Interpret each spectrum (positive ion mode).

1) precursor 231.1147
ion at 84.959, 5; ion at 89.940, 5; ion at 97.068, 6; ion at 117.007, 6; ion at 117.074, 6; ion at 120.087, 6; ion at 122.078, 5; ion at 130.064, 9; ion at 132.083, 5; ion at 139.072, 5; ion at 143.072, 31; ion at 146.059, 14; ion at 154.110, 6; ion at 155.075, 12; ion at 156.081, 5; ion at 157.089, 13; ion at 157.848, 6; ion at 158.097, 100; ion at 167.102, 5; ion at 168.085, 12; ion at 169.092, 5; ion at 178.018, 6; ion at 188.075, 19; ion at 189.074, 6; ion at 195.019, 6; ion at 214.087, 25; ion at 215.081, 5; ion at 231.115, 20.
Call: [M+H]+ of C13H14N2O2. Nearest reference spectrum Tetrahydroharman-3-carboxylic acid, CC1NC(C(=O)O)Cc2c1[nH]c1ccccc21; the fit is partial, so an isomer is as likely. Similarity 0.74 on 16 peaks. RT 1.6 min.
Fragment ions: 231.115 = precursor; 214.087 = C13H12NO2+ (NH3 lost); 158.097 = C11H12N+ (C2H3NO2 lost); 157.089 = C11H11N+•; 146.059 = C9H8NO+ (C4H7NO lost); 143.072 = C10H9N+•; 130.064 = C9H8N+

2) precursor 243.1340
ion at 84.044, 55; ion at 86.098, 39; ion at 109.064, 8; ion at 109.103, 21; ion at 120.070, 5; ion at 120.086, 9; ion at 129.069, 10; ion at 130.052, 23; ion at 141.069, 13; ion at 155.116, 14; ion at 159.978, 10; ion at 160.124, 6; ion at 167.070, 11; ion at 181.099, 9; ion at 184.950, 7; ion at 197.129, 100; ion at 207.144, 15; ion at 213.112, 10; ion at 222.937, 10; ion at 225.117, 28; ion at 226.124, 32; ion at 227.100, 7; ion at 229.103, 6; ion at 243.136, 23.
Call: Likely formula C11H18N2O4 ([M+H]+, ion C11H19N2O4+). Likely class: Carboxylic acids and derivatives. RT 1.7 min.
Chance of each structure for C11H18N2O4 [M+H]+: Pyroglutamylleucine, CC(C)CC(NC(=O)C1CCC(=O)N1)C(=O)O (0.44); PyroglutamylIsoleucine, CCC(C)C(NC(=O)C1CCC(=O)N1)C(=O)O (0.14); CCC(C)(CNC(=O)C1CCC(=O)N1)C(=O)O (0.04); none of these (0.38)
Fragment ions: 197.129 = C10H17N2O2+ (CH2O2 lost); 167.070 = C9H11O3+ (C2H8N2O lost); 155.116 = C8H15N2O+ (C3H4O3 lost); 130.052 = C8H6N2+•; 129.069 = C10H9+; 109.064 = C7H9O+; 84.044 = C4H6NO+

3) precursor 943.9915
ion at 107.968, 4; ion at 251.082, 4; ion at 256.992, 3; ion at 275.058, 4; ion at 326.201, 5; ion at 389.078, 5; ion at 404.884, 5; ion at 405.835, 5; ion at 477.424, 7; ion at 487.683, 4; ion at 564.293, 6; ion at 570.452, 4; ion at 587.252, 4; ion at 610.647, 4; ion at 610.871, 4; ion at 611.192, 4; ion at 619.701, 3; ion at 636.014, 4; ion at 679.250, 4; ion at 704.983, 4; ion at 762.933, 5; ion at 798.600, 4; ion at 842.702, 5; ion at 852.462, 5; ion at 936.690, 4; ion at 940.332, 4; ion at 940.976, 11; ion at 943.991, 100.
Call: Unknown. RT 1.8 min.

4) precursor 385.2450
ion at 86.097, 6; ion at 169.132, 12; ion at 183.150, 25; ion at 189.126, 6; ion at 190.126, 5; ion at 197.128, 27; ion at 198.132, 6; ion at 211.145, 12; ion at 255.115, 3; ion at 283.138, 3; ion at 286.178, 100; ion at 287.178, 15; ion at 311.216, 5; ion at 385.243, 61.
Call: Likely formula C18H32N4O5 ([M+H]+, ion C18H33N4O5+). RT 1.9 min.
Chance of each structure for C18H32N4O5 [M+H]+: CC(C)CC(NC(=O)C1CCCN1C(=O)C(N)C(C)C)C(=O)NCC(=O)O (in silico) (0.15); CCC(C)C(NC(=O)C1CCCN1C(=O)C(N)C(C)C)C(=O)NCC(=O)O (in silico) (0.04); none of these (0.81)
Fragment ions: 385.243 = precursor; 211.145 = C11H19N2O2+; 197.128 = C10H17N2O2+; 189.126 = C13H17O+; 183.150 = C10H19N2O+; 169.132 = C9H17N2O+; 86.097 = C5H12N+

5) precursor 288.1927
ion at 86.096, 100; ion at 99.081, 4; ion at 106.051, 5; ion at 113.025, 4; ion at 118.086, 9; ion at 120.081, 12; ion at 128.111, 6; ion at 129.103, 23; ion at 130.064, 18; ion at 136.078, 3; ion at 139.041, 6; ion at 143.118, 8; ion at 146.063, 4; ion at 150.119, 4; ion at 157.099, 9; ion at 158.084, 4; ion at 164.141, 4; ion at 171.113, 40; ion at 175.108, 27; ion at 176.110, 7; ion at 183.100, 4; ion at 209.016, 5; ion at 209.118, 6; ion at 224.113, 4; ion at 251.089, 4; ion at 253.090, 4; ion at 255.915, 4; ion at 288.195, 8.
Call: Likely formula C13H25N3O4 ([M+H]+, ion C13H26N3O4+). RT 2.0 min.
Chance of each structure for C13H25N3O4 [M+H]+: Leu-Gly-Val, CC(C)CC(N)C(=O)NCC(=O)NC(C(=O)O)C(C)C (0.27); Ile-Gly-Val, CCC(C)C(N)C(=O)NCC(=O)NC(C(=O)O)C(C)C (0.17); none of these (0.56)
Fragment ions: 175.108 = C7H15N2O3+; 171.113 = C8H15N2O2+; 143.118 = C7H15N2O+; 130.064 = C9H8N+; 120.081 = C8H10N+; 118.086 = C5H12NO2+; 86.096 = C5H12N+

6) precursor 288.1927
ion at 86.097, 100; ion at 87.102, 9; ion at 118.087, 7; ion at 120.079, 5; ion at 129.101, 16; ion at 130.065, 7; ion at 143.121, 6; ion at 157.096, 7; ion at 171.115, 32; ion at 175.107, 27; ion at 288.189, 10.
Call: Likely formula C13H25N3O4 ([M+H]+, ion C13H26N3O4+). RT 2.0 min.
Chance of each structure for C13H25N3O4 [M+H]+: Gly-Val-Leu, CC(C)CC(NC(=O)C(NC(=O)CN)C(C)C)C(=O)O (0.10); Gly-Leu-Val, CC(C)CC(NC(=O)CN)C(=O)NC(C(=O)O)C(C)C (0.08); Leu-Gly-Val, CC(C)CC(N)C(=O)NCC(=O)NC(C(=O)O)C(C)C (0.07); Gly-Ile-Val, CCC(C)C(NC(=O)CN)C(=O)NC(C(=O)O)C(C)C (0.06); Gly-Val-Ile, CCC(C)C(NC(=O)C(NC(=O)CN)C(C)C)C(=O)O (0.05); none of these (0.64)
Fragment ions: 288.189 = precursor; 175.107 = C7H15N2O3+; 157.096 = C7H13N2O2+; 130.065 = C9H8N+; 129.101 = C6H13N2O+; 118.087 = C5H12NO2+; 86.097 = C5H12N+

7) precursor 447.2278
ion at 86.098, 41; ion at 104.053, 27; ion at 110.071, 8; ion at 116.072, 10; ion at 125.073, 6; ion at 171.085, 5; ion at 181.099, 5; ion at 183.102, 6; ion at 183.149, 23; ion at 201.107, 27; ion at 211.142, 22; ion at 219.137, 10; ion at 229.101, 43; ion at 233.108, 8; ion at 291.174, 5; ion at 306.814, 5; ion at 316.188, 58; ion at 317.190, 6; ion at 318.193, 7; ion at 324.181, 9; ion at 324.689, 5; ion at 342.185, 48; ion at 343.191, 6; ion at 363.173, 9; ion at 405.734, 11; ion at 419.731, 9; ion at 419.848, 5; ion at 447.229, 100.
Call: Likely formula C19H34N4O6S ([M+H]+, ion C19H35N4O6S+). RT 2.0 min.
Chance of each structure for C19H34N4O6S [M+H]+: CSCCC(N)C(=O)N1CCCC1C(=O)NC(CC(C)C)C(=O)NC(CO)C(=O)O (in silico) (0.08); CCC(C)C(NC(=O)C1CCCN1C(=O)C(N)CCSC)C(=O)NC(CO)C(=O)O (in silico) (0.07); none of these (0.85)
Fragment ions: 447.229 = precursor; 342.185 = C16H28N3O3S+; 291.174 = C13H27N2O3S+; 219.137 = C14H19O2+; 211.142 = C11H19N2O2+; 183.149 = C10H19N2O+; 183.102 = C10H15O3+; 181.099 = C6H17N2O2S+; 110.071 = C5H8N3+; 104.053 = C4H10NS+

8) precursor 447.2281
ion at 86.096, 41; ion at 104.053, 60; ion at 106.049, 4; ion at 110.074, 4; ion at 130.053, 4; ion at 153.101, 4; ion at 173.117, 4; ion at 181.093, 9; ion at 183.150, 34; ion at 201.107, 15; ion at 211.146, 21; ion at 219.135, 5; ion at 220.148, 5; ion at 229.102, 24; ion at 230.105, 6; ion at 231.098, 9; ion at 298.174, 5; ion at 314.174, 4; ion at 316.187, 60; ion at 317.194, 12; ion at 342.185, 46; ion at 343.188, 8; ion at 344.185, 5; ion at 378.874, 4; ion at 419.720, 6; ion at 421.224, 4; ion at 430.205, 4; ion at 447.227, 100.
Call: Likely formula C19H34N4O6S ([M+H]+, ion C19H35N4O6S+). RT 2.1 min.
Chance of each structure for C19H34N4O6S [M+H]+: CSCCC(N)C(=O)N1CCCC1C(=O)NC(CC(C)C)C(=O)NC(CO)C(=O)O (in silico) (0.08); CCC(C)C(NC(=O)C1CCCN1C(=O)C(N)CCSC)C(=O)NC(CO)C(=O)O (in silico) (0.07); none of these (0.85)
Fragment ions: 447.227 = precursor; 344.185 = C12H30N3O6S+; 342.185 = C16H28N3O3S+; 316.187 = C14H26N3O5+; 314.174 = C11H28N3O5S+; 298.174 = C14H24N3O4+; 231.098 = C9H15N2O5+; 220.148 = C9H22N3OS+; 211.146 = C16H19+; 181.093 = C4H13N4O4+; 173.117 = C9H17O3+; 153.101 = C8H13N2O+; 106.049 = C3H8NO3+; 104.053 = C4H10NS+; 86.096 = C5H12N+

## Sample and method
Organism listed for the study: Homo sapiens
MS platform: maXis
Material: culture supernatant
Method: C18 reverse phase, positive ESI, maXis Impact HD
Setting: anaerobic
Medium: tryptic soy broth
Strain: Clostridium sp. 7 2 43FAA
Extract: SPE, 100% methanol elution
Title: HMP cultures full set
Accession: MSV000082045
